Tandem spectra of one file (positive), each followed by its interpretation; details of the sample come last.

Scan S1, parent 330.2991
294.278 ... 9999 C19H36NO+,
330.300 ... 3764 precursor,
312.289 ... 2575 C19H38NO2+,
264.267 ... 2243 C18H34N+,
295.281 ... 1850,
93.070 ... 657 C7H9+,
276.268 ... 654 C19H34N+,
313.292 ... 612,
292.257 ... 574,
109.103 ... 571,
211.202 ... 501,
123.119 ... 473,
265.262 ... 435,
274.254 ... 414,
109.065 ... 410 C7H9O+,
313.237 ... 407,
95.086 ... 393,
111.121 ... 383
Annotation: Likely formula C19H39NO3 ([M+H]+, ion C19H40NO3+). RT 5.2 min.

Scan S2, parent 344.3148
308.293 ... 9999 C20H38NO+,
344.314 ... 5419 precursor,
326.303 ... 3554 C20H40NO2+,
309.297 ... 2766,
278.283 ... 1377 C19H36N+,
327.307 ... 785,
306.278 ... 642,
225.221 ... 621 C15H29O+,
242.245 ... 591,
279.288 ... 422,
254.210 ... 367,
290.279 ... 304,
240.227 ... 300,
291.265 ... 268,
276.267 ... 246,
342.380 ... 214,
243.248 ... 213
Annotation: Likely formula C20H41NO3 ([M+H]+, ion C20H42NO3+). RT 5.5 min.

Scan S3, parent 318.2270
282.206 ... 9999 C16H28NO3+,
300.216 ... 9452 C16H30NO4+,
207.173 ... 3713 C14H23O+,
283.210 ... 3269,
301.224 ... 1947,
95.089 ... 1357,
187.148 ... 1214 C14H19+,
189.167 ... 884,
109.104 ... 732,
156.075 ... 687,
189.116 ... 616,
119.088 ... 589,
91.047 ... 580,
207.109 ... 554,
242.183 ... 554,
186.114 ... 536 C9H16NO3+,
163.111 ... 500 C11H15O+,
110.104 ... 491
Annotation: Likely formula C16H31NO5 ([M+H]+, ion C16H32NO5+). RT 3.3 min.

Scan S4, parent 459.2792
459.281 ... 9999 precursor,
133.085 ... 3972 C6H13O3+ (piece *CCOCCOCCO),
177.111 ... 3515 C8H17O4+ (piece *CCOCCOCCOCCO),
89.061 ... 1531 C4H9O2+ (piece *CCOCCO),
221.137 ... 1074 C10H21O5+ (piece *CCOCCOCCOCCOCCO),
265.161 ... 821,
415.257 ... 609,
134.089 ... 593,
131.070 ... 469 C6H11O3+,
283.176 ... 396 C12H27O7+ (piece *OCCOCCOCCOCCOCCOCCO),
178.116 ... 366,
327.196 ... 334,
175.097 ... 325 C8H15O4+,
87.044 ... 286 C4H7O2+,
309.185 ... 284,
371.232 ... 284,
284.178 ... 220,
239.150 ... 218 C10H23O6+ (piece *OCCOCCOCCOCCOCCO)
Annotation: Level 2: decaethylene glycol | C20H42O11 | [M+H]+ | OCCOCCOCCOCCOCCOCCOCCOCCOCCOCCO Regioisomers cannot be ruled out by MS2. RT 2.7 min.

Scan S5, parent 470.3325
171.137 ... 9999 C10H19O2+,
453.307 ... 3237 C22H45O9+,
470.329 ... 2929 precursor,
133.085 ... 780 C6H13O3+,
172.142 ... 767,
454.310 ... 687,
242.172 ... 358,
89.061 ... 339,
123.085 ... 339,
177.111 ... 330,
468.261 ... 325,
237.012 ... 311,
170.113 ... 302,
311.195 ... 279,
203.143 ... 274,
412.246 ... 274,
165.094 ... 269,
223.071 ... 265
Annotation: Likely formula C22H44O9 ([M+NH4]+, ion C22H48NO9+). RT 4.9 min.
Ranked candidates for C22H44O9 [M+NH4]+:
- CCCCCCCC(=O)OCCOCCOCCOCCOCCOCCOCCO 49%
- CCCCC(CC)C(=O)OCCOCCOCCOCCOCCOCCOCCO 25%
- other 26%

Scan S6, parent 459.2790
459.276 ... 9999 precursor,
133.085 ... 5004 C6H13O3+,
177.112 ... 4087 C8H17O4+,
221.137 ... 1124 C10H21O5+,
89.060 ... 1037 C4H9O2+,
415.257 ... 772,
175.095 ... 721 C8H15O4+,
265.161 ... 638,
371.224 ... 573 C16H35O9+,
309.191 ... 553 C14H29O7+,
131.074 ... 472,
327.193 ... 456,
353.214 ... 419 C16H33O8+,
178.117 ... 361,
134.089 ... 302,
441.273 ... 300,
90.064 ... 273,
283.175 ... 195 C12H27O7+
Annotation: C20H42O11, [M+H]+: decaethylene glycol or an isomer (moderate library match). OCCOCCOCCOCCOCCOCCOCCOCCOCCOCCO. RT 2.7 min.

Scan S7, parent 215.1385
154.123 ... 9999 C9H16NO+,
172.133 ... 9516 C9H18NO2+,
197.129 ... 6640 C10H17N2O2+,
141.057 ... 2419,
98.104 ... 2392,
126.131 ... 2285,
169.088 ... 2258,
180.109 ... 1666,
120.081 ... 1639 C8H10N+,
173.150 ... 1129
Annotation: Likely formula C10H18N2O3 ([M+H]+, ion C10H19N2O3+). RT 2.6 min.
Ranked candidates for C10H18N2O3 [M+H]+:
- Dethiobiotin, CC1NC(=O)NC1CCCCCC(=O)O 36%
- 2-[1-[(carbamoylamino)methyl]cyclohexyl]acetic acid, NC(=O)NCC1(CC(=O)O)CCCCC1 16%
- other 48%

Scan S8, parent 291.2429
291.242 ... 9999 precursor,
231.211 ... 1189 C17H27+,
141.102 ... 724 C7H13N2O+,
175.149 ... 420 C13H19+,
248.238 ... 404 C17H30N+,
109.102 ... 293 C8H13+,
135.115 ... 266 C10H15+,
107.085 ... 232 C8H11+,
149.130 ... 224,
121.101 ... 210 C9H13+,
95.084 ... 204 C7H11+,
87.056 ... 196 C3H7N2O+,
98.096 ... 182 C6H12N+,
123.116 ... 158 C9H15+,
232.212 ... 153,
274.217 ... 152 C18H28NO+,
161.130 ... 133,
209.165 ... 126 C12H21N2O+
Annotation: Likely formula C18H30N2O ([M+H]+, ion C18H31N2O+). RT 5.7 min.

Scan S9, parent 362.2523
326.231 ... 9999 C18H32NO4+,
362.252 ... 2267 precursor,
308.221 ... 2212 C18H30NO3+,
327.236 ... 1675,
344.242 ... 1263 C18H34NO5+,
251.200 ... 1236 C16H27O2+,
233.190 ... 646 C16H25O+,
309.222 ... 501,
345.244 ... 400,
269.211 ... 395,
95.085 ... 379,
215.182 ... 359,
324.212 ... 279,
109.101 ... 256,
201.121 ... 219,
253.210 ... 215
Annotation: Likely formula C18H35NO6 ([M+H]+, ion C18H36NO6+). RT 3.2 min.
Ranked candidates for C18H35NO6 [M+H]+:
- O=C(O)CNC(=O)CCCCCCCC(O)C(O)CCCCCCO (in silico) 17%
- other 83%

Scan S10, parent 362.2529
326.232 ... 9999 C18H32NO4+,
327.235 ... 2693,
362.256 ... 2267 precursor,
251.199 ... 1492 C16H27O2+,
344.244 ... 1435 C18H34NO5+,
308.222 ... 1384 C18H30NO3+,
233.187 ... 1338,
324.213 ... 1174,
76.039 ... 928 C2H6NO2+,
345.242 ... 743,
230.143 ... 651,
95.084 ... 636 C7H11+,
171.100 ... 533,
252.209 ... 528,
280.217 ... 477,
360.240 ... 467,
183.101 ... 431 C10H15O3+,
307.232 ... 384
Annotation: Likely formula C18H35NO6 ([M+H]+, ion C18H36NO6+). RT 3.2 min.
Ranked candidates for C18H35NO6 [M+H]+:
- O=C(O)CNC(=O)CCCCCCCC(O)C(O)CCCCCCO (in silico) 17%
- other 83%

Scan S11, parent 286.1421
286.142 ... 9999 precursor,
201.053 ... 3669 C12H9O3+,
171.043 ... 1528 C11H7O2+,
240.241 ... 790,
202.057 ... 698,
267.198 ... 679,
97.061 ... 533,
227.144 ... 454 C16H19O+,
159.071 ... 389,
186.098 ... 362,
168.076 ... 356,
243.231 ... 356,
268.265 ... 356,
135.045 ... 349 C8H7O2+,
151.098 ... 349,
258.162 ... 323,
268.222 ... 303,
251.156 ... 283
Annotation: Composition C17H20NO3+; not identified further. RT 5.0 min.

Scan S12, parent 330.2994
294.279 ... 9999 C19H36NO+,
330.300 ... 3977 precursor,
312.288 ... 3452 C19H38NO2+,
295.281 ... 1589,
264.268 ... 1033 C18H34N+,
292.263 ... 707,
211.206 ... 669 C14H27O+,
313.292 ... 577,
276.267 ... 489 C19H34N+,
277.252 ... 372,
228.230 ... 327,
249.257 ... 264,
265.275 ... 223,
274.254 ... 209
Annotation: Composition C19H40NO3+; not identified further. RT 5.2 min.

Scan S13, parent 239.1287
163.076 ... 9999 C10H11O2+,
164.079 ... 1566,
105.034 ... 1207 C7H5O+,
162.114 ... 998,
196.204 ... 626,
125.093 ... 522
Annotation: Likely formula C13H18O4 ([M+H]+, ion C13H19O4+). RT 4.0 min.
Ranked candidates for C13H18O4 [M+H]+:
- 1-(2-hydroxypropoxy)propan-2-yl benzoate, CC(O)COCC(C)OC(=O)c1ccccc1 30%
- 3-(3-hydroxypropoxy)propyl benzoate, O=C(OCCCOCCCO)c1ccccc1 12%
- 2-(2-hydroxypropoxy)propyl benzoate, CC(O)COC(C)COC(=O)c1ccccc1 6%
- 1-(1-hydroxypropan-2-yloxy)propan-2-yl benzoate, CC(CO)OCC(C)OC(=O)c1ccccc1 6%
- 2-(1-hydroxypropan-2-yloxy)propyl benzoate, CC(CO)OC(C)COC(=O)c1ccccc1 3%
- other 43%

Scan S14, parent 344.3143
308.292 ... 9999 C20H38NO+,
344.314 ... 3964 precursor,
309.300 ... 3715,
278.284 ... 3444 C19H36N+,
327.265 ... 2634,
217.203 ... 2568,
326.298 ... 1892,
109.106 ... 1756,
327.313 ... 1689,
175.092 ... 1644,
240.232 ... 1532 C15H30NO+,
95.069 ... 1509,
342.275 ... 1463,
309.236 ... 1373,
225.007 ... 1284,
95.084 ... 1261 C7H11+,
174.991 ... 1216,
173.114 ... 1171
Annotation: Composition C20H42NO3+; not identified further. RT 5.5 min.

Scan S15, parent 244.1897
226.181 ... 9999 C13H24NO2+,
244.189 ... 2179 precursor,
181.157 ... 1338 C12H21O+,
180.175 ... 995 C12H22N+,
227.176 ... 734,
163.150 ... 594,
125.063 ... 460,
188.080 ... 402,
208.169 ... 364,
95.085 ... 353,
182.163 ... 321,
209.154 ... 321,
173.136 ... 316,
174.136 ... 289,
161.936 ... 278,
121.102 ... 273,
198.179 ... 225,
191.148 ... 219
Annotation: Likely formula C13H25NO3 ([M+H]+, ion C13H26NO3+). RT 4.0 min.

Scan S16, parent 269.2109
251.200 ... 9999 C16H27O2+,
99.081 ... 5209 C6H11O+,
252.206 ... 3654,
269.210 ... 3142 precursor,
253.214 ... 1695,
117.094 ... 1368,
125.096 ... 1352 C8H13O+,
158.193 ... 1290,
121.103 ... 1260,
135.115 ... 1182,
211.103 ... 1166,
141.088 ... 1089,
251.243 ... 1058,
156.073 ... 948,
216.185 ... 948,
205.197 ... 871,
229.213 ... 809,
89.059 ... 762
Annotation: Composition C16H29O3+; not identified further. RT 5.7 min.
Ranked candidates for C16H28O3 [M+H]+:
- NP45, CC1(C)CCCC2(C)C1CCC(C)(O)C2CC(=O)O 18%
- CC(C)=CC(C)C(O)C1OC2(CCCCC2)OC1C 10%
- other 72%

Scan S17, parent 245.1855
245.184 ... 9999 precursor,
86.097 ... 3291 C5H12N+,
199.179 ... 385 C11H23N2O+,
229.146 ... 381,
187.100 ... 328,
175.119 ... 313,
211.135 ... 290,
132.107 ... 279,
193.118 ... 249,
76.037 ... 245,
95.061 ... 226 C5H7N2+,
192.105 ... 215,
209.109 ... 185,
198.137 ... 181,
243.231 ... 177,
166.126 ... 143,
118.065 ... 132 C8H8N+,
152.106 ... 132 C9H14NO+
Annotation: Likely formula C12H24N2O3 ([M+H]+, ion C12H25N2O3+). RT 2.3 min.
Ranked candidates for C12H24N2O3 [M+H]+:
- Leucylleucine, CC(C)CC(N)C(=O)NC(CC(C)C)C(=O)O 22%
- H-Leu-Ile-OH, CCC(C)C(NC(=O)C(N)CC(C)C)C(=O)O 10%
- H-Ile-Leu-OH, CCC(C)C(N)C(=O)NC(CC(C)C)C(=O)O 5%
- Isoleucylisoleucine, CCC(C)C(N)C(=O)NC(C(=O)O)C(C)CC 4%
- 2-(2-aminohexanoylamino)-4-methylpentanoic acid, CCCCC(N)C(=O)NC(CC(C)C)C(=O)O 4%
- other 55%

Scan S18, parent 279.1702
279.172 ... 9999 precursor,
86.097 ... 2937 C5H12N+,
166.086 ... 1191 C9H12NO2+,
120.080 ... 833 C8H10N+,
87.102 ... 604,
232.108 ... 537,
263.087 ... 403,
277.116 ... 330,
156.075 ... 319,
109.099 ... 308,
130.048 ... 302,
103.052 ... 296,
168.087 ... 285,
253.094 ... 280,
227.050 ... 263,
267.114 ... 257,
234.990 ... 252,
153.069 ... 246 C12H9+
Annotation: Likely formula C15H22N2O3 ([M+H]+, ion C15H23N2O3+). Class: Carboxylic acids and derivatives. RT 2.5 min.
Ranked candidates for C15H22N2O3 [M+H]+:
- H-Leu-Phe-OH, CC(C)CC(N)C(=O)NC(Cc1ccccc1)C(=O)O 18%
- H-Ile-Phe, CCC(C)C(N)C(=O)NC(Cc1ccccc1)C(=O)O 9%
- other 73%

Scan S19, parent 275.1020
275.102 ... 9999 precursor,
202.086 ... 9164 C12H12NO2+,
159.092 ... 8168 C10H11N2+,
258.076 ... 3147 C14H12NO4+,
184.075 ... 3027 C12H10NO+,
231.112 ... 2093 C13H15N2O2+,
240.065 ... 753 C14H10NO3+,
259.155 ... 700,
273.173 ... 640,
168.084 ... 625,
185.074 ... 565,
214.090 ... 565,
238.179 ... 565,
188.048 ... 497,
166.055 ... 489,
130.067 ... 482,
158.095 ... 459 C11H12N+,
259.073 ... 444
Annotation: The ion is best explained as C14H15N2O4+. RT 2.4 min.

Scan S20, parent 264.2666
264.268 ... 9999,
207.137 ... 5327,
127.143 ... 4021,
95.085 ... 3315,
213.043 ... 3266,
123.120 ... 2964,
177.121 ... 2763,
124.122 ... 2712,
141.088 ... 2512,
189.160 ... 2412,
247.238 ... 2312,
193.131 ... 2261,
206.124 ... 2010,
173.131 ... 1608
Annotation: No confident match or formula. RT 5.6 min.

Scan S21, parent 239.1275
163.074 ... 9999 C10H11O2+,
164.077 ... 1422,
81.073 ... 715,
105.032 ... 625 C7H5O+,
116.070 ... 518,
96.090 ... 502,
95.086 ... 460 C7H11+,
85.100 ... 411 C6H13+,
222.060 ... 345,
200.204 ... 230
Annotation: Likely formula C13H18O4 ([M+H]+, ion C13H19O4+). RT 4.1 min.
Ranked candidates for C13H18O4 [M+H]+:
- 1-(2-hydroxypropoxy)propan-2-yl benzoate, CC(O)COCC(C)OC(=O)c1ccccc1 30%
- 3-(3-hydroxypropoxy)propyl benzoate, O=C(OCCCOCCCO)c1ccccc1 12%
- 2-(2-hydroxypropoxy)propyl benzoate, CC(O)COC(C)COC(=O)c1ccccc1 6%
- 1-(1-hydroxypropan-2-yloxy)propan-2-yl benzoate, CC(CO)OCC(C)OC(=O)c1ccccc1 6%
- 2-(1-hydroxypropan-2-yloxy)propyl benzoate, CC(CO)OC(C)COC(=O)c1ccccc1 3%
- other 43%

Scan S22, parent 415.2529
415.253 ... 9999 precursor,
133.085 ... 3344 C6H13O3+,
177.111 ... 2810 C8H17O4+,
89.060 ... 1090 C4H9O2+,
221.140 ... 840,
371.224 ... 560,
327.200 ... 504 C14H31O8+,
309.187 ... 449,
265.164 ... 441 C12H25O6+,
239.150 ... 262 C10H23O6+,
266.167 ... 239,
131.069 ... 236 C6H11O3+,
353.225 ... 235,
284.180 ... 224,
372.242 ... 215,
398.253 ... 199,
134.091 ... 198,
283.172 ... 193 C12H27O7+
Annotation: Formula C18H38O10, ion [M+H]+. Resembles Nonaethylene glycol (OCCOCCOCCOCCOCCOCCOCCOCCOCCO) but not peak for peak; possibly an isomer. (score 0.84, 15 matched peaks). RT 2.6 min.

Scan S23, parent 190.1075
144.101 ... 9999 C7H14NO2+,
190.106 ... 7914 precursor,
172.097 ... 5268 C8H14NO3+,
118.084 ... 607,
173.100 ... 487,
167.981 ... 447,
140.000 ... 407,
174.105 ... 391,
168.958 ... 335,
167.959 ... 263,
108.043 ... 255,
152.866 ... 239
Annotation: Composition C8H16NO4+; not identified further. RT 2.0 min.

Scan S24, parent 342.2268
324.216 ... 9999 C18H30NO4+,
342.226 ... 5258 precursor,
228.122 ... 4233 C11H18NO4+,
249.185 ... 2798 C16H25O2+,
189.111 ... 2646 C9H17O4+,
268.191 ... 2041 C15H26NO3+,
306.207 ... 1678 C18H28NO3+,
325.217 ... 1451,
267.189 ... 1186,
250.183 ... 1103,
193.163 ... 967,
182.114 ... 907,
143.107 ... 839 C8H15O2+,
296.219 ... 793,
95.086 ... 771 C7H11+,
240.232 ... 756 C15H30NO+,
340.218 ... 756,
285.209 ... 748
Annotation: Composition C18H32NO5+; not identified further. RT 4.4 min.

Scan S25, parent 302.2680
266.249 ... 9999 C17H32NO+,
284.258 ... 3073 C17H34NO2+,
236.237 ... 2153 C16H30N+,
302.267 ... 1858 precursor,
267.253 ... 1727,
264.233 ... 1214,
246.219 ... 931,
183.175 ... 831 C12H23O+,
248.240 ... 772,
237.237 ... 436,
95.088 ... 408,
285.266 ... 372,
86.061 ... 280,
226.220 ... 269,
200.208 ... 267,
300.250 ... 233,
137.060 ... 226,
83.045 ... 210
Annotation: Composition C17H36NO3+; not identified further. RT 4.6 min.

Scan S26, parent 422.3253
422.327 ... 9999 precursor,
362.308 ... 2179 C23H40NO2+,
376.321 ... 2069 C24H42NO2+,
170.118 ... 1504 C9H16NO2+,
158.115 ... 929,
404.312 ... 887 C25H42NO3+,
363.313 ... 810,
159.120 ... 777,
132.105 ... 693,
306.250 ... 684,
153.106 ... 667,
110.072 ... 642,
95.085 ... 633 C7H11+,
161.131 ... 633,
135.117 ... 608 C10H15+,
308.260 ... 600 C19H34NO2+,
139.028 ... 591,
213.169 ... 583
Annotation: Composition C25H44NO4+; not identified further. RT 5.6 min.

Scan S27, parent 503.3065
503.305 ... 9999 precursor,
133.086 ... 4165 C6H13O3+ (piece *CCOCCOCCO),
177.112 ... 3381 C8H17O4+ (piece *CCOCCOCCOCCO),
221.135 ... 1278,
89.060 ... 1240 C4H9O2+ (piece *CCOCCO),
283.172 ... 827,
309.189 ... 597 C14H29O7+ (piece *CCOCCOCCOCCOCCOCCOCCO),
327.200 ... 492 C14H31O8+ (piece *OCCOCCOCCOCCOCCOCCOCCO),
459.277 ... 405 C20H43O11+,
175.098 ... 393 C8H15O4+,
265.167 ... 377,
415.251 ... 325 C18H39O10+ (piece *OCCOCCOCCOCCOCCOCCOCCOCCOCCO),
416.254 ... 299,
222.145 ... 276,
87.044 ... 249 C4H7O2+,
131.069 ... 235 C6H11O3+,
353.219 ... 234 C16H33O8+ (piece *CCOCCOCCOCCOCCOCCOCCOCCO),
178.115 ... 219
Annotation: [M+H]+ of C22H46O12: undecaethylene glycol, OCCOCCOCCOCCOCCOCCOCCOCCOCCOCCOCCO. RT 2.8 min.
Ranked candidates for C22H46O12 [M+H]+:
- undecaethylene glycol, OCCOCCOCCOCCOCCOCCOCCOCCOCCOCCOCCO 92%
- other 8%

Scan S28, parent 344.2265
327.200 ... 9999 C14H31O8+,
344.224 ... 1673 precursor,
328.204 ... 1658,
133.088 ... 987,
187.107 ... 630,
214.119 ... 548,
177.114 ... 506,
215.101 ... 484,
239.151 ... 453,
246.143 ... 448,
212.088 ... 361,
283.171 ... 298,
89.057 ... 231,
247.126 ... 227
Annotation: [M+NH4]+ of C14H30O8: heptaethylene glycol, OCCOCCOCCOCCOCCOCCOCCO. Class: Organooxygen compounds. RT 2.3 min.
Ranked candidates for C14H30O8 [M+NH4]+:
- heptaethylene glycol, OCCOCCOCCOCCOCCOCCOCCO 94%
- other 6%

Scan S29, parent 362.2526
326.231 ... 9999 C18H32NO4+,
251.200 ... 2790 C16H27O2+,
308.221 ... 2712 C18H30NO3+,
327.233 ... 2251,
344.240 ... 2084 C18H34NO5+,
362.253 ... 1255 precursor,
233.191 ... 948 C16H25O+,
215.176 ... 594,
109.102 ... 510 C8H13+,
95.086 ... 413 C7H11+,
252.202 ... 413,
309.226 ... 405,
345.241 ... 347,
280.222 ... 262,
76.039 ... 261,
214.143 ... 257,
269.212 ... 226,
123.117 ... 216
Annotation: Likely formula C18H35NO6 ([M+H]+, ion C18H36NO6+). RT 3.2 min.
Ranked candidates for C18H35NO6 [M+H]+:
- O=C(O)CNC(=O)CCCCCCCC(O)C(O)CCCCCCO (in silico) 17%
- other 83%

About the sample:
Organism: Homo sapiens
Acquired on: maXis
Preparation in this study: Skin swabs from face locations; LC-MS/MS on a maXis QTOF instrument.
Sample: material: facial skin swab; treatment: Colgate facial cleanser; time: day 14, 4 hours after use
Project: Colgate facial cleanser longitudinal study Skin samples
Keywords: Facial cleanser, skin, temporal
